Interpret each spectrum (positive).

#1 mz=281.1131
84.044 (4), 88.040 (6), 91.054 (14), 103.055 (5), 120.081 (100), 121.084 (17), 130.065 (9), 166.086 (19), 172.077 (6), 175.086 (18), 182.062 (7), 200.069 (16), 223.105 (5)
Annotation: C13H16N2O5, [M+H]+: Asp-Phe or an isomer (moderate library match). NC(CC(=O)O)C(=O)NC(Cc1ccccc1)C(=O)O. Compound class: Organic acids and derivatives > Carboxylic acids and derivatives. Retention time: 123 s.
Peak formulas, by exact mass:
- 88.040 C3H6NO2+
- 91.054 C7H7+
- 120.081 C8H10N+
- 130.065 C9H8N+
- 166.086 C9H12NO2+
- 172.077 C11H10NO+
- 175.086 C10H11N2O+
- 200.069 C9H12O5+•

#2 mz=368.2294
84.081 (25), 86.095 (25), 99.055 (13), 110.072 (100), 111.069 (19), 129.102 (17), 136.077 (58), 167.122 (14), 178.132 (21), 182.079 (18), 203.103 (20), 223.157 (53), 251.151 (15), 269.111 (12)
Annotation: Ion formula C17H30N5O4+; adduct and structure open. Estimated probability 0.95. Retention time: 79 s.
Peak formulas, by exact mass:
- 84.081 C5H10N+
- 99.055 C4H7N2O+
- 110.072 C5H8N3+
- 129.102 C6H13N2O+
- 136.077 C8H10NO+
- 182.079 C7H10N4O2+•
- 203.103 C8H15N2O4+
- 223.157 C13H21NO2+•
- 269.111 C10H15N5O4+•
Chance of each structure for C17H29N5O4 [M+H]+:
- CCC(C)C(NC(=O)C(N)Cc1cnc[nH]1)C(=O)NC(C(=O)O)C(C)C: 0.07
- CC(C)CC(N)C(=O)NC(Cc1cnc[nH]1)C(=O)NC(C(=O)O)C(C)C: 0.06
- CC(C)CC(NC(=O)C(Cc1cnc[nH]1)NC(=O)C(N)C(C)C)C(=O)O: 0.06
- something else: 0.81

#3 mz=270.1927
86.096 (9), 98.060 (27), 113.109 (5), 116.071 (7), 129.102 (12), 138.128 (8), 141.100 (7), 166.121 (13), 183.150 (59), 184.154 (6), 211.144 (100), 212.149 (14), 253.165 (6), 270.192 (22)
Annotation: Likely formula C12H23N5O2 ([M+H]+, ion C12H24N5O2+). Class: Carboxylic acids and derivatives. Estimated probability 0.96. Retention time: 106 s.
Peak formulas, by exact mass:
- 86.096 C5H12N+
- 98.060 C5H8NO+
- 116.071 C5H10NO2+
- 129.102 C6H13N2O+
- 138.128 C9H16N+
- 166.121 C8H14N4+•
- 183.150 C10H19N2O+ (loss of C2H5N3O)
- 211.144 C11H19N2O2+ (loss of CH5N3)
- 253.165 C12H21N4O2+ (loss of NH3)
- 270.192 precursor
Chance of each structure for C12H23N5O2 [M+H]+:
- cyclo(L-Leu-Arg), CC(C)CC1NC(=O)C(CCCNC(=N)N)NC1=O: 0.44
- CCC(C)C1NC(=O)C(CCCNC(=N)N)NC1=O (in silico): 0.07
- something else: 0.49

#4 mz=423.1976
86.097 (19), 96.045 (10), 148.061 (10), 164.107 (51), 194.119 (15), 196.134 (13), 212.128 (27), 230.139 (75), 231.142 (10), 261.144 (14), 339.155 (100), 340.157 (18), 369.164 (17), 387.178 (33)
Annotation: Likely formula C17H30N2O10 ([M+H]+, ion C17H31N2O10+). Class: Carboxylic acids and derivatives. Estimated probability 0.93. Retention time: 57 s.
Peak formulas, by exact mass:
- 86.097 C5H12N+
- 96.045 C5H6NO+
- 148.061 C5H10NO4+
- 164.107 C10H14NO+
- 196.134 C11H18NO2+
- 212.128 C11H18NO3+
- 230.139 C11H20NO4+
- 261.144 C11H21N2O5+
- 339.155 C16H23N2O6+ (loss of CH8O4)
- 369.164 C17H25N2O7+ (loss of 3 H2O)
- 387.178 C17H27N2O8+ (loss of 2 H2O)
Chance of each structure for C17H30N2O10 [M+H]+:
- N-Fructosyl isoleucylglutamate, CCC(C)C(NCC1(O)OCC(O)C(O)C1O)C(=O)NC(CCC(=O)O)C(=O)O: 0.14
- CC(C)CC(NCC(=O)C(O)C(O)C(O)CO)C(=O)NC(CCC(=O)O)C(=O)O (in silico): 0.10
- something else: 0.76

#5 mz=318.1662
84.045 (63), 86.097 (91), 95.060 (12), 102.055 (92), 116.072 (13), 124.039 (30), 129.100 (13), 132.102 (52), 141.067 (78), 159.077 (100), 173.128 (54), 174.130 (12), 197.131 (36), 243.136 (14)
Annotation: Likely formula C13H23N3O6 ([M+H]+, ion C13H24N3O6+). Estimated probability 0.95. Retention time: 96 s.
Peak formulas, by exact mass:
- 84.045 C4H6NO+
- 86.097 C5H12N+
- 95.060 C5H7N2+
- 102.055 C4H8NO2+
- 124.039 C6H6NO2+
- 132.102 C6H14NO2+
- 141.067 C6H9N2O2+
- 159.077 C6H11N2O3+
- 173.128 C8H17N2O2+
Chance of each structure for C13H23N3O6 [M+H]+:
- Gly-Glu-Leu, CC(C)CC(NC(=O)C(CCC(=O)O)NC(=O)CN)C(=O)O: 0.11
- Gly-Glu-Ile, CCC(C)C(NC(=O)C(CCC(=O)O)NC(=O)CN)C(=O)O: 0.08
- something else: 0.81

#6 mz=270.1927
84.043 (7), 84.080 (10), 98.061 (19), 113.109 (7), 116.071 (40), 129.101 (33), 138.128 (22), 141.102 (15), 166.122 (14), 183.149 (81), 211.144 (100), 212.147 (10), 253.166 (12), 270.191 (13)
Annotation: Likely formula C12H23N5O2 ([M+H]+, ion C12H24N5O2+). Class: Carboxylic acids and derivatives. Estimated probability 0.74. Retention time: 102 s.
Peak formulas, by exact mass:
- 84.080 C5H10N+
- 98.061 C5H8NO+
- 116.071 C5H10NO2+
- 138.128 C9H16N+
- 141.102 C7H13N2O+
- 166.122 C10H16NO+
- 183.149 C10H19N2O+ (loss of C2H5N3O)
- 211.144 C11H19N2O2+ (loss of CH5N3)
- 253.166 C12H21N4O2+ (loss of NH3)
- 270.191 precursor
Chance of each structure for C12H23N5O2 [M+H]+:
- cyclo(L-Leu-Arg), CC(C)CC1NC(=O)C(CCCNC(=N)N)NC1=O: 0.39
- CCC(C)C1NC(=O)C(CCCNC(=N)N)NC1=O (in silico): 0.06
- something else: 0.55

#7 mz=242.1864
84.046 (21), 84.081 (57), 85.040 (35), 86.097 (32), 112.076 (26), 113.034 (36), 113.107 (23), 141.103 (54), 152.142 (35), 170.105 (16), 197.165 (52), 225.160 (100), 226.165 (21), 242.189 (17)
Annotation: Ion formula C12H24N3O2+; adduct and structure open. Estimated probability 0.96. Retention time: 80 s.
Peak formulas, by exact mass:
- 84.081 C5H10N+
- 85.040 C3H5N2O+
- 86.097 C5H12N+
- 112.076 C6H10NO+
- 113.034 C4H5N2O2+
- 113.107 C6H13N2+
- 141.103 C7H13N2O+
- 197.165 C11H21N2O+ (loss of CH3NO)
- 225.160 C12H21N2O2+ (loss of NH3)
- 242.189 precursor
Chance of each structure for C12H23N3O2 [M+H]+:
- 3-(4-aminobutyl)-6-(2-methylpropyl)piperazine-2,5-dione, CC(C)CC1NC(=O)C(CCCCN)NC1=O: 0.40
- 3-(4-aminobutyl)-6-[(2S)-butan-2-yl]piperazine-2,5-dione, CCC(C)C1NC(=O)C(CCCCN)NC1=O (in silico): 0.10
- something else: 0.50

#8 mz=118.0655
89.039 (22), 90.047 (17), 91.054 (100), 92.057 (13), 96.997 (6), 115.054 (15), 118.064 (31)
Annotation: Ion formula C8H8N+; adduct and structure open. Estimated probability 1.00. Retention time: 118 s.
Peak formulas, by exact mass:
- 89.039 C7H5+ (loss of CH3N)
- 90.047 C7H6+•
- 91.054 C7H7+ (loss of HCN)
- 118.064 precursor

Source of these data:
Source: Prevotella bivia
Mass spectrometer: maXis
Preparation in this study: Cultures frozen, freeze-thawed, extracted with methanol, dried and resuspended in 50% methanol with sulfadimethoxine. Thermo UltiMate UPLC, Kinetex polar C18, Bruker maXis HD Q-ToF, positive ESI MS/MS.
Run details: strain: Prevotella bivia DNF00188; medium: reinforced clostridial medium with bile salts; material: bacterial culture; extract: methanol; method: polar C18 reverse phase, positive ESI, maXis Q-ToF; time: 72 h anaerobic incubation
Project: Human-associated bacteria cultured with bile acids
